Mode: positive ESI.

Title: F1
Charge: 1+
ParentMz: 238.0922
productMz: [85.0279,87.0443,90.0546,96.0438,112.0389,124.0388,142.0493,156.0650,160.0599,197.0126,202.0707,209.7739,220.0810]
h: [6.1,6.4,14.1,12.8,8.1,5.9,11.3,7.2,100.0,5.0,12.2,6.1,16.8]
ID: Likely formula C8H15NO7 ([M+H]+, ion C8H16NO7+). Estimated probability 0.92. It comes off at 2.6 min.
Candidates for C8H15NO7 [M+H]+, with the chance of each: 7% 2-(2,3,4,5,6-pentahydroxyhexylideneamino)acetic acid, O=C(O)CN=CC(O)C(O)C(O)C(O)CO | 6% CC(NC(=O)C(O)C(O)C(O)CO)C(=O)O (in silico) | 6% O=CC(NCC(=O)O)C(O)C(O)C(O)CO | 81% something else
Peak assignments: 220.0810 C8H14NO6+ (loss of H2O) | 202.0707 C8H12NO5+ (loss of 2 H2O) | 160.0599 C6H10NO4+ (loss of C2H6O3) | 156.0650 C7H10NO3+ (loss of CH6O4) | 142.0493 C6H8NO3+ (loss of C2H8O4) | 124.0388 C6H6NO2+ (loss of C2H10O5) | 112.0389 C5H6NO2+ (loss of C3H10O5) | 96.0438 C5H6NO+ (loss of C3H10O6) | 90.0546 C3H8NO2+ (loss of C5H8O5) | 87.0443 C4H7O2+ (loss of C4H9NO5) | 85.0279 C4H5O2+ (loss of C4H11NO5)

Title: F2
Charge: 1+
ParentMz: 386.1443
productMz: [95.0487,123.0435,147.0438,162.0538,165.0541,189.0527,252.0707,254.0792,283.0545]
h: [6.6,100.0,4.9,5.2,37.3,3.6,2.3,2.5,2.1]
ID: The ion is C17H24NO9+. Estimated probability 0.99. It comes off at 1.9 min.
Peak assignments: 165.0541 C9H9O3+ | 162.0538 C9H8NO2+ | 147.0438 C9H7O2+ | 123.0435 C7H7O2+ | 95.0487 C6H7O+

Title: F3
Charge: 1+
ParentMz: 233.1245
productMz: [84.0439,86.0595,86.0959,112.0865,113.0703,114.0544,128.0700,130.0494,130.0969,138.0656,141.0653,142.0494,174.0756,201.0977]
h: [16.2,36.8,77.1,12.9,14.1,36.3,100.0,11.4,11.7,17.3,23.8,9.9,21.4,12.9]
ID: Likely formula C8H16N4O4 ([M+H]+, ion C8H17N4O4+). Class: Carboxylic acids and derivatives. Estimated probability 0.87. It comes off at 1.9 min.
Peak assignments: 201.0977 C7H13N4O3+ (loss of CH4O) | 174.0756 C7H12NO4+ (loss of CH5N3) | 142.0494 C6H8NO3+ (loss of C2H9N3O) | 141.0653 C6H9N2O2+ (loss of C2H8N2O2) | 138.0656 C6H8N3O+ (loss of C2H9NO3) | 130.0969 C5H12N3O+ (loss of C3H5NO3) | 130.0494 C5H8NO3+ (loss of C3H9N3O) | 128.0700 C6H10NO2+ (loss of C2H7N3O2) | 114.0544 C5H8NO2+ (loss of C3H9N3O2) | 113.0703 C5H9N2O+ (loss of C3H8N2O3) | 112.0865 C5H10N3+ (loss of C3H7NO4) | 86.0959 C5H12N+ (loss of C3H5N3O4) | 86.0595 C4H8NO+ (loss of C4H9N3O3) | 84.0439 C4H6NO+ (loss of C4H11N3O3)

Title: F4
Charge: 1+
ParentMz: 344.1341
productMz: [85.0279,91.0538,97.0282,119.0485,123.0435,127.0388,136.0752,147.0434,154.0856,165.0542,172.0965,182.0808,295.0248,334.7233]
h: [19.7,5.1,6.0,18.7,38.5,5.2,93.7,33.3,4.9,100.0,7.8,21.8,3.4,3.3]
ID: The ion is C15H22NO8+. Estimated probability 1.00. It comes off at 2.6 min.
Peak assignments: 182.0808 C9H12NO3+ (loss of C6H10O5) | 172.0965 C8H14NO3+ (loss of C7H8O5) | 165.0542 C9H9O3+ (loss of C6H13NO5) | 154.0856 C8H12NO2+ (loss of C7H10O6) | 147.0434 C9H7O2+ (loss of C6H15NO6) | 136.0752 C8H10NO+ | 127.0388 C6H7O3+ | 123.0435 C7H7O2+ | 119.0485 C8H7O+ | 97.0282 C5H5O2+ | 91.0538 C7H7+ | 85.0279 C4H5O2+

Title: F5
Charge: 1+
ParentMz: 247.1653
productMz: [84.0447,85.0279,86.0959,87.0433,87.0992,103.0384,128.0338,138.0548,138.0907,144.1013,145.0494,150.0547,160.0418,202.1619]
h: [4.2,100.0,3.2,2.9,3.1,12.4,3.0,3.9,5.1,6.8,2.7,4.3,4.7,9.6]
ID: The ion is C11H23N2O4+. Estimated probability 1.00. It comes off at 1.9 min.
Peak assignments: 144.1013 C7H14NO2+ (loss of C4H9NO2) | 138.0907 C8H12NO+ (loss of C3H11NO3) | 103.0384 C4H7O3+ (loss of C7H16N2O) | 85.0279 C4H5O2+ (loss of C7H18N2O2) | 84.0447 C4H6NO+ (loss of C7H17NO3)

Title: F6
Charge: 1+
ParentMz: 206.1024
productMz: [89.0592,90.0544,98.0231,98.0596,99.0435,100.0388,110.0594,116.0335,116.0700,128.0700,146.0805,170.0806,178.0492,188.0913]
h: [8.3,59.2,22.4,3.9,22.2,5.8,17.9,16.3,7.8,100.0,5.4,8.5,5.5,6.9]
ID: Likely formula C8H15NO5 ([M+H]+, ion C8H16NO5+). Estimated probability 0.99. It comes off at 2.8 min.
Candidates for C8H15NO5 [M+H]+, with the chance of each: 39% 3-[(2,3-dihydroxy-3-methylbutanoyl)amino]propanoic acid, CC(C)(O)C(O)C(=O)NCCC(=O)O | 9% 3-[(2,4-dihydroxy-3-methylbutanoyl)amino]propanoic acid, CC(CO)C(O)C(=O)NCCC(=O)O | 52% something else
Peak assignments: 188.0913 C8H14NO4+ (loss of H2O) | 170.0806 C8H12NO3+ (loss of 2 H2O) | 146.0805 C6H12NO3+ (loss of C2H4O2) | 128.0700 C6H10NO2+ (loss of C2H6O3) | 116.0700 C5H10NO2+ (loss of C3H6O3) | 116.0335 C4H6NO3+ (loss of C4H10O2) | 110.0594 C6H8NO+ (loss of C2H8O4) | 100.0388 C4H6NO2+ (loss of C4H10O3) | 99.0435 C5H7O2+ (loss of C3H9NO3) | 98.0231 C4H4NO2+ (loss of C4H12O3) | 90.0544 C3H8NO2+ (loss of C5H8O3) | 89.0592 C4H9O2+ (loss of C4H7NO3)

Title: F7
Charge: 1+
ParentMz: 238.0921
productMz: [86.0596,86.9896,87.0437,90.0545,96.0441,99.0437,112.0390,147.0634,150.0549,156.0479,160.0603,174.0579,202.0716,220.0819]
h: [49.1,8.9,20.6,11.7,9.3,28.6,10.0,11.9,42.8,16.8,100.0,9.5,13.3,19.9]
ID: Likely formula C8H15NO7 ([M+H]+, ion C8H16NO7+). Estimated probability 0.98. It comes off at 1.9 min.
Candidates for C8H15NO7 [M+H]+, with the chance of each: 10% N-acetyl-glucosaminic acid, CC(=O)NC(C(=O)O)C(O)C(O)C(O)CO | 7% CC(=O)N(O)C1C(O)OC(CO)C(O)C1O | 5% N-acetyl-2,3,4,5,6-pentahydroxyhexanamide, CC(=O)NC(=O)C(O)C(O)C(O)C(O)CO | 78% something else
Peak assignments: 160.0603 C6H10NO4+ (loss of C2H6O3) | 112.0390 C5H6NO2+ (loss of C3H10O5) | 99.0437 C5H7O2+ (loss of C3H9NO5) | 96.0441 C5H6NO+ (loss of C3H10O6) | 90.0545 C3H8NO2+ (loss of C5H8O5) | 87.0437 C4H7O2+ (loss of C4H9NO5) | 86.0596 C4H8NO+ (loss of C4H8O6)

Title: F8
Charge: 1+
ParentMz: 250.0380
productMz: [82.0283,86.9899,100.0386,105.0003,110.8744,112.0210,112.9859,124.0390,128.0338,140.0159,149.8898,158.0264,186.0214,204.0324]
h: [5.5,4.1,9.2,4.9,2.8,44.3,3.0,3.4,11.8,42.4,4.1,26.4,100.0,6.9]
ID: Likely formula C8H11NO6S ([M+H]+, ion C8H12NO6S+). Estimated probability 0.97. It comes off at 2.1 min.
Candidates for C8H11NO6S [M+H]+, with the chance of each: 30% 2-(2-carboxyethyl)-1,3-thiazolidine-2,4-dicarboxylic acid, O=C(O)CCC1(C(=O)O)NC(C(=O)O)CS1 | 6% O=C(O)CCC(=NC(CS)C(=O)O)C(=O)O (in silico) | 64% something else
Peak assignments: 204.0324 C7H10NO4S+ (loss of CH2O2) | 186.0214 C7H8NO3S+ (loss of CH2O2 + H2O) | 158.0264 C6H8NO2S+ (loss of C2H4O4) | 140.0159 C6H6NOS+ (loss of C2H6O5) | 128.0338 C5H6NO3+ (loss of C3H6O3S) | 112.0210 C5H6NS+ (loss of C3H6O6) | 105.0003 C3H5O2S+ (loss of C5H7NO4) | 100.0386 C4H6NO2+ (loss of C4H6O4S) | 86.9899 C3H3OS+ (loss of C5H9NO5) | 82.0283 C4H4NO+ (loss of C4H8O5S)

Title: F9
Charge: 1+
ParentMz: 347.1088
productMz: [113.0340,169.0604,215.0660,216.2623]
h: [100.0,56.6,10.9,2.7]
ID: Likely formula C13H18N2O9 ([M+H]+, ion C13H19N2O9+). Estimated probability 0.95. It comes off at 2.9 min.
Peak assignments: 215.0660 C8H11N2O5+ (loss of C5H8O4) | 169.0604 C7H9N2O3+ (loss of C6H10O6) | 113.0340 C4H5N2O2+

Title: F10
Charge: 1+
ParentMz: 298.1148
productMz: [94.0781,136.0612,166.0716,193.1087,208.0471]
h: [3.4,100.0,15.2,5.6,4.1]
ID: The ion is C11H16N5O5+. Estimated probability 0.92. It comes off at 2.6 min.
Peak assignments: 166.0716 C6H8N5O+ (loss of C5H8O4) | 136.0612 C5H6N5+ (loss of C6H10O5)

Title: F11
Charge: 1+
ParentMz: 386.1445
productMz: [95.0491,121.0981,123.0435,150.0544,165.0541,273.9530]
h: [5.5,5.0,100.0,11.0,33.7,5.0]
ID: The ion is C17H24NO9+. Estimated probability 0.99. It comes off at 2.7 min.
Peak assignments: 165.0541 C9H9O3+ | 150.0544 C8H8NO2+ | 123.0435 C7H7O2+ | 95.0491 C6H7O+

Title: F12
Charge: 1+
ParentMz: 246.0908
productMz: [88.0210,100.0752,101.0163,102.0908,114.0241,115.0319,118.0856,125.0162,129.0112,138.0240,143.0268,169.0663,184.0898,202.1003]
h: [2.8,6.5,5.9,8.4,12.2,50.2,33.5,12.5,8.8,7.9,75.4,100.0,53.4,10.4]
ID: The ion is C9H16N3O3S+. Estimated probability 0.96. It comes off at 1.8 min.
Peak assignments: 202.1003 C8H16N3OS+ (loss of CO2) | 184.0898 C8H14N3S+ (loss of CH2O3) | 169.0663 C7H11N3S+• | 143.0268 C5H7N2OS+ (loss of C4H9NO2) | 129.0112 C4H5N2OS+ (loss of C5H11NO2) | 125.0162 C5H5N2S+ (loss of C4H11NO3) | 118.0856 C5H12NO2+ (loss of C4H4N2OS) | 115.0319 C4H7N2S+ (loss of C5H9NO3) | 102.0908 C5H12NO+ (loss of C4H4N2O2S) | 101.0163 C3H5N2S+ (loss of C6H11NO3) | 100.0752 C5H10NO+ (loss of C4H6N2O2S)

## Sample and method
Mass spectrometer: Orbitrap Fusion
Run details: run type: pooled QC; method: HSS T3 reversed-phase LC, positive ESI, Orbitrap Fusion
Dataset: Sorghum Root Metabolomics
Keywords: Sorghum, root, plant
Repository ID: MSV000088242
